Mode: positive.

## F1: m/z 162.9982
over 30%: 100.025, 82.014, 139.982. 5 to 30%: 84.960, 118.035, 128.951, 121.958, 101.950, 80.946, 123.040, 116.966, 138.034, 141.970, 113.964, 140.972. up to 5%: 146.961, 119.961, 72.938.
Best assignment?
No confident match or formula. Elutes at 494 s.

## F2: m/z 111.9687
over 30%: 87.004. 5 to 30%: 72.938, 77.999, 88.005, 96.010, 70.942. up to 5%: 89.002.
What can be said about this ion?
Unassigned. Elutes at 478 s.

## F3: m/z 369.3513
over 30%: 147.117 [C11H15+], 161.132 [C12H17+], 109.101 [C8H13+], 369.351 [C27H45+ (precursor)], 95.086 [C7H11+], 135.117 [C10H15+], 81.070 [C6H9+], 83.086 [C6H11+], 123.117 [C9H15+], 175.148 [C13H19+ loss of C14H26], 121.101 [C9H13+]. 5 to 30%: 149.132 [C11H17+], 71.086 [C5H11+], 97.102 [C7H13+], 57.071 [C4H9+], 69.071 [C5H9+], 107.086 [C8H11+], 189.164 [C14H21+ loss of C13H24], 111.117 [C8H15+], 133.102 [C10H13+], 215.180 [C16H23+ loss of C11H22], 259.242 [C19H31+ loss of C8H14], 105.070 [C8H9+], 163.148 [C12H19+], 243.209, 162.135, 85.102 [C6H13+], 93.070 [C7H9+].
What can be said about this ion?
Ion formula C27H45+; adduct and structure open. Class: Steroids and steroid derivatives. Confidence 1.00. Elutes at 472 s.

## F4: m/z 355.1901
over 30%: 253.158 [C18H21O+ loss of C4H6O3], 157.065 [C11H9O+ loss of C11H18O3]. 5 to 30%: 254.162, 159.080 [C11H11O+ loss of C11H16O3], 107.086 [C8H11+], 199.075 [C13H11O2+ loss of C9H16O2], 158.068, 81.070 [C6H9+], 248.900. up to 5%: 57.070 [C4H9+], 91.058, 133.065 [C9H9O+], 93.070 [C7H9+].
What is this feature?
Ion C22H27O4+, likely [M+H]+ of C22H26O4; structure open. Class: Steroids and steroid derivatives. Confidence 0.98. Elutes at 473 s.
Ranked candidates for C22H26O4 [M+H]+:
  CC(=O)Oc1ccc2c(c1)CCC1C2=CCC2(C)C(OC(C)=O)CCC12 (0.37)
  other (0.63)

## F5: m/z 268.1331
over 30%: 237.091 [C16H13O2+ loss of CH5N], 219.080 [C16H11O+ loss of CH7NO], 244.885, 251.106 [C17H15O2+ loss of NH3]. 5 to 30%: 216.891, 238.093, 195.092, 268.132 [C17H18NO2+ (precursor)], 191.085 [C15H11+ loss of C2H7NO2], 220.084, 245.047, 234.902, 84.960, 81.070 [C6H9+ loss of C11H9NO2], 69.070 [C5H9+ loss of C12H9NO2], 57.070 [C4H9+], 252.109, 247.026, 113.964, 243.852, 95.086 [C7H11+ loss of C10H7NO2], 109.101 [C8H13+ loss of C9H5NO2], 246.883, 245.886, 249.090, 202.895. up to 5%: 245.850, 228.914.
Annotation?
Ion formula C17H18NO2+; adduct and structure open. Confidence 1.00. Elutes at 486 s.

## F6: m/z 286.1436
over 30%: 107.049 [C7H7O+ hydroxybenzyl], 286.143 [C17H20NO3+ (precursor)], 269.117 [C17H17O3+ loss of NH3]. 5 to 30%: 143.049 [C10H7O+ loss of C7H13NO2], 270.120, 137.060 [C8H9O2+ loss of C9H11NO], 175.075 [C11H11O2+ loss of C6H9NO], 237.090 [C16H13O2+ loss of CH7NO], 145.065 [C10H9O+ loss of C7H11NO2], 178.086 [C10H12NO2+ loss of C7H8O], 108.053. up to 5%: 121.065 [C8H9O+ loss of C9H11NO2].
What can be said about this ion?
[M+H]+, C17H19NO3, COc1cc2c(cc1O)C(Cc1ccc(O)cc1)NCC2, Coclaurine [level 2]. Class: Isoquinolines and derivatives. Elutes at 496 s.

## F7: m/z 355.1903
over 30%: 253.158 [C18H21O+ loss of C4H6O3], 157.065 [C11H9O+ loss of C11H18O3]. 5 to 30%: 254.162, 159.080 [C11H11O+ loss of C11H16O3], 81.070 [C6H9+], 107.086 [C8H11+], 158.068, 199.075 [C13H11O2+ loss of C9H16O2], 133.065 [C9H9O+]. up to 5%: 84.960.
What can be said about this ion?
Ion C22H27O4+, likely [M+H]+ of C22H26O4; structure open. Class: Steroids and steroid derivatives. Confidence 0.98. Elutes at 484 s.
Ranked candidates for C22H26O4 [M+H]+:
  CC(=O)Oc1ccc2c(c1)CCC1C2=CCC2(C)C(OC(C)=O)CCC12 (0.37)
  other (0.63)

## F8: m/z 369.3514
over 30%: 147.117 [C11H15+], 161.132 [C12H17+], 109.101 [C8H13+], 135.117 [C10H15+], 95.086 [C7H11+], 369.351 [C27H45+ (precursor)], 81.070 [C6H9+], 175.148 [C13H19+ loss of C14H26], 123.117 [C9H15+], 149.132 [C11H17+], 83.086 [C6H11+], 97.101 [C7H13+]. 5 to 30%: 121.101 [C9H13+], 57.071 [C4H9+], 71.086 [C5H11+], 69.070 [C5H9+], 133.101 [C10H13+], 111.117 [C8H15+], 215.179 [C16H23+ loss of C11H22], 189.163 [C14H21+ loss of C13H24], 119.086 [C9H11+], 107.086 [C8H11+], 93.070 [C7H9+], 243.210 [C18H27+ loss of C9H18], 203.178, 259.242 [C19H31+ loss of C8H14], 67.055 [C5H7+], 105.070 [C8H9+].
Best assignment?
Ion formula C27H45+; adduct and structure open. Class: Steroids and steroid derivatives. Confidence 1.00. Elutes at 483 s.

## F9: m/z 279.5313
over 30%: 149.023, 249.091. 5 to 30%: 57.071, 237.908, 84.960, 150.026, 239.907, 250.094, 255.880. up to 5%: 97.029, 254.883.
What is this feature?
Unassigned. Elutes at 489 s.

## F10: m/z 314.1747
over 30%: 283.132 [C18H19O3+ loss of CH5N], 107.049 [C7H7O+], 314.174 [C19H24NO3+ (precursor)], 248.900, 84.960, 189.091 [C12H13O2+ loss of C7H11NO], 220.905. 5 to 30%: 284.136, 192.910, 230.890, 157.065 [C11H9O+ loss of C8H15NO2], 145.065 [C10H9O+ loss of C9H15NO2], 174.900, 151.075 [C9H11O2+ loss of C10H13NO], 253.158, 266.909, 271.131, 252.114 [C17H16O2+•], 202.894, 121.065 [C8H9O+ loss of C11H15NO2], 267.928, 237.908, 299.115, 312.324, 268.108, 165.091 [C10H13O2+ loss of C9H11NO], 102.092 [C5H12NO+], 107.085 [C8H11+].
Identity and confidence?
Ion formula C19H24NO3+; adduct and structure open. Confidence 1.00. Elutes at 478 s.

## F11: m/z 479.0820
over 30%: 303.049 [C15H11O7+ loss of C6H8O6]. 5 to 30%: 304.053, 85.029 [C4H5O2+], 113.023 [C5H5O3+].
Best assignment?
Putatively Quercetin-3-O-glucuronide (C21H18O13, [M+H]+): O1C(Oc2c(-c3ccc(O)c(O)c3)oc3cc(O)cc(O)c3c2=O)C(O)C(O)C(O)C1C(=O)O Isomers are not excluded. Class: Phenylpropanoids and polyketides / Flavonoids. Elutes at 454 s.

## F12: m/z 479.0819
over 30%: 303.049 [C15H11O7+ loss of C6H8O6]. 5 to 30%: 304.053, 85.029 [C4H5O2+], 113.023 [C5H5O3+].
What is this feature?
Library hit: Quercetin-3-O-glucuronide; C21H18O13; [M+H]+; O=C(O)C1OC(Oc2c(-c3ccc(O)c(O)c3)oc3cc(O)cc(O)c3c2=O)C(O)C(O)C1O. No standard was run, so an isomer is possible. (Phenylpropanoids and polyketides > Flavonoids). Elutes at 464 s.

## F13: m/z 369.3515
over 30%: 147.117 [C11H15+], 161.132 [C12H17+], 109.101 [C8H13+], 95.086 [C7H11+], 135.117 [C10H15+], 369.351 [C27H45+ (precursor)], 81.070 [C6H9+], 149.133 [C11H17+], 175.148 [C13H19+ loss of C14H26], 107.086 [C8H11+], 83.086 [C6H11+]. 5 to 30%: 121.101 [C9H13+], 97.102 [C7H13+], 123.117 [C9H15+], 215.179 [C16H23+ loss of C11H22], 69.071 [C5H9+], 57.071 [C4H9+], 71.086 [C5H11+], 203.179 [C15H23+ loss of C12H22], 133.101 [C10H13+], 163.148 [C12H19+], 259.241, 111.117 [C8H15+], 189.164 [C14H21+ loss of C13H24], 148.120, 119.086 [C9H11+], 243.210, 85.102 [C6H13+].
Which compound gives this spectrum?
Ion formula C27H45+; adduct and structure open. Class: Steroids and steroid derivatives. Confidence 1.00. Elutes at 494 s.

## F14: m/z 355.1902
over 30%: 253.158 [C18H21O+ loss of C4H6O3], 157.065 [C11H9O+ loss of C11H18O3]. 5 to 30%: 254.162, 159.080 [C11H11O+ loss of C11H16O3], 107.086 [C8H11+], 158.068, 81.070 [C6H9+], 199.075, 89.060, 251.143 [C18H19O+ loss of C4H8O3]. up to 5%: 93.070 [C7H9+], 84.960, 133.065 [C9H9O+].
What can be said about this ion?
Ion C22H27O4+, likely [M+H]+ of C22H26O4; structure open. Class: Steroids and steroid derivatives. Confidence 0.98. Elutes at 494 s.
Ranked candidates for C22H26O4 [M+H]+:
  CC(=O)Oc1ccc2c(c1)CCC1C2=CCC2(C)C(OC(C)=O)CCC12 (0.37)
  other (0.63)

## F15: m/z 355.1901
over 30%: 253.158 [C18H21O+ loss of C4H6O3], 157.065 [C11H9O+ loss of C11H18O3]. 5 to 30%: 254.161, 159.080 [C11H11O+ loss of C11H16O3], 107.086 [C8H11+], 81.070 [C6H9+], 158.068, 199.074, 133.064 [C9H9O+]. up to 5%: 93.070 [C7H9+], 84.960.
Which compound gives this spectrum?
Ion C22H27O4+, likely [M+H]+ of C22H26O4; structure open. Class: Steroids and steroid derivatives. Confidence 0.98. Elutes at 462 s.
Ranked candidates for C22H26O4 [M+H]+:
  CC(=O)Oc1ccc2c(c1)CCC1C2=CCC2(C)C(OC(C)=O)CCC12 (0.37)
  other (0.63)

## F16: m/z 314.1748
over 30%: 314.174 [C19H24NO3+ (precursor)], 283.132 [C18H19O3+ loss of CH5N], 107.049 [C7H7O+]. 5 to 30%: 248.900, 189.091 [C12H13O2+ loss of C7H11NO], 284.136, 271.132 [C17H19O3+ loss of C2H5N], 151.075 [C9H11O2+ loss of C10H13NO], 145.065 [C10H9O+ loss of C9H15NO2], 266.911, 230.889, 220.905, 84.960. up to 5%: 252.113, 157.065 [C11H9O+ loss of C8H15NO2], 192.910, 268.108, 253.157, 121.065 [C8H9O+ loss of C11H15NO2], 174.899, 202.894, 108.052.
Which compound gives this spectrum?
Ion formula C19H24NO3+; adduct and structure open. Confidence 1.00. Elutes at 466 s.

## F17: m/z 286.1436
over 30%: 286.143 [C17H20NO3+ (precursor)], 107.049 [C7H7O+ hydroxybenzyl], 269.117 [C17H17O3+ loss of NH3]. 5 to 30%: 143.049 [C10H7O+ loss of C7H13NO2], 137.060 [C8H9O2+ loss of C9H11NO], 270.120, 175.075 [C11H11O2+ loss of C6H9NO], 145.065 [C10H9O+ loss of C7H11NO2], 237.090 [C16H13O2+ loss of CH7NO], 178.086 [C10H12NO2+ loss of C7H8O], 108.053, 264.872, 121.065 [C8H9O+ loss of C9H11NO2], 236.877, 226.893, 254.888, 208.884. up to 5%: 209.096 [C15H13O+ loss of C2H7NO2].
What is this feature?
C17H19NO3, seen as [M+H]+. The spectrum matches Coclaurine, COc1cc2c(cc1O)C(Cc1ccc(O)cc1)NCC2 (MSI level 2). Belongs to Organoheterocyclic compounds / Isoquinolines and derivatives. Elutes at 485 s.

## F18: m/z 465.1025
over 30%: 303.049 [C15H11O7+ loss of C6H10O5]. 5 to 30%: 304.053, 85.029 [C4H5O2+].
Best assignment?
Ion formula C21H21O12+; adduct and structure open. Class: Flavonoids. Confidence 1.00. Elutes at 484 s.

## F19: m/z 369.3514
over 30%: 147.117 [C11H15+], 135.117 [C10H15+], 161.132 [C12H17+], 95.086 [C7H11+], 109.101 [C8H13+], 369.351 [C27H45+ (precursor)], 81.070 [C6H9+], 175.148 [C13H19+ loss of C14H26], 83.086 [C6H11+], 149.132 [C11H17+]. 5 to 30%: 97.101 [C7H13+], 121.101 [C9H13+], 71.086 [C5H11+], 123.117 [C9H15+], 107.086 [C8H11+], 57.071 [C4H9+], 133.101 [C10H13+], 69.070 [C5H9+], 215.179, 105.070 [C8H9+], 203.179 [C15H23+ loss of C12H22], 119.086 [C9H11+], 163.148 [C12H19+], 189.164 [C14H21+ loss of C13H24], 111.117 [C8H15+], 243.211 [C18H27+ loss of C9H18], 93.070 [C7H9+], 259.241 [C19H31+ loss of C8H14].
What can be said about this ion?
Ion formula C27H45+; adduct and structure open. Class: Steroids and steroid derivatives. Confidence 1.00. Elutes at 461 s.
Ranked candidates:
  Cholestan-3-One, CC(C)CCCC(C)C1CCC2C3CCC4CC(=O)CCC4(C)C3CCC12C as [M+H-H2O]+ (0.18)
  5-beta-cholestan-3-beta,6-beta-diol, CC(C)CCCC(C)C1CCC2C3CC(O)C4CC(O)CCC4(C)C3CCC12C as [M+H-2H2O]+ (0.07)
  5beta-cholestane-3alpha,7alpha-diol, CC(C)CCCC(C)C1CCC2C3C(O)CC4CC(O)CCC4(C)C3CCC12C as [M+H-2H2O]+ (0.06)
  5alpha-Hydroxycholesterol, CC(C)CCCC(C)C1CCC2C3CCC4(O)CC(O)CCC4(C)C3CCC12C as [M+H-2H2O]+ (0.06)
  CC(C)CCCC(C)C1CCC2C3CCC4CC(O)CC(O)C4(C)C3CCC12C as [M+H-2H2O]+ (0.05)
  other (0.58)

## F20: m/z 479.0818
over 30%: 303.049 [C15H11O7+ loss of C6H8O6]. 5 to 30%: 304.053, 85.029 [C4H5O2+], 113.023 [C5H5O3+].
What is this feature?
[M+H]+ of C21H18O13: Quercetin-3-O-glucuronide, O=C(O)C1OC(Oc2c(-c3ccc(O)c(O)c3)oc3cc(O)cc(O)c3c2=O)C(O)C(O)C1O, or an isomer much like it. Class: Flavonoids. Confidence 0.92. Elutes at 496 s.
Ranked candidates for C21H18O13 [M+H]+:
  Quercetin-3-O-glucuronide, O=C(O)C1OC(Oc2c(-c3ccc(O)c(O)c3)oc3cc(O)cc(O)c3c2=O)C(O)C(O)C1O (0.43)
  other (0.57)

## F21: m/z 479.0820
over 30%: 303.049 [C15H11O7+ loss of C6H8O6]. 5 to 30%: 304.053, 85.029 [C4H5O2+], 113.023 [C5H5O3+].
Identity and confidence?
[M+H]+ of C21H18O13: Quercetin-3-O-glucuronide, O=C(O)C1OC(Oc2c(-c3ccc(O)c(O)c3)oc3cc(O)cc(O)c3c2=O)C(O)C(O)C1O, or an isomer much like it. Class: Flavonoids. Confidence 0.92. Elutes at 475 s.
Ranked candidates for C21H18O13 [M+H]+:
  Quercetin-3-O-glucuronide, O=C(O)C1OC(Oc2c(-c3ccc(O)c(O)c3)oc3cc(O)cc(O)c3c2=O)C(O)C(O)C1O (0.43)
  other (0.57)

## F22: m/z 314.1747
over 30%: 314.174 [C19H24NO3+ (precursor)], 283.132 [C18H19O3+ loss of CH5N], 107.049 [C7H7O+], 189.091 [C12H13O2+ loss of C7H11NO]. 5 to 30%: 284.136, 151.075 [C9H11O2+ loss of C10H13NO], 145.065 [C10H9O+ loss of C9H15NO2], 271.132 [C17H19O3+ loss of C2H5N], 252.114, 248.901, 108.053, 268.109, 121.065 [C8H9O+ loss of C11H15NO2], 177.091 [C11H13O2+ loss of C8H11NO], 285.147. up to 5%: 190.094, 206.118 [C12H16NO2+ loss of C7H8O], 84.960.
Which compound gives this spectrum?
Level 3: C19H23NO3 | [M+H]+ | Armepavine or isomer | COc1cc2c(cc1OC)C(Cc1ccc(O)cc1)N(C)CC2. Belongs to Organoheterocyclic compounds > Isoquinolines and derivatives. Elutes at 455 s.

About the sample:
Sample origin: Nelumbo nucifera
Instrument: Q Exactive
Study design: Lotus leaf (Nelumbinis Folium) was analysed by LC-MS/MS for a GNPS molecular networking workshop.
Sample: method: Q Exactive; material: leaf
Data set: Workshop molecular network
Tags: Lotus leaf (Nelumbinis Folium), GNPS
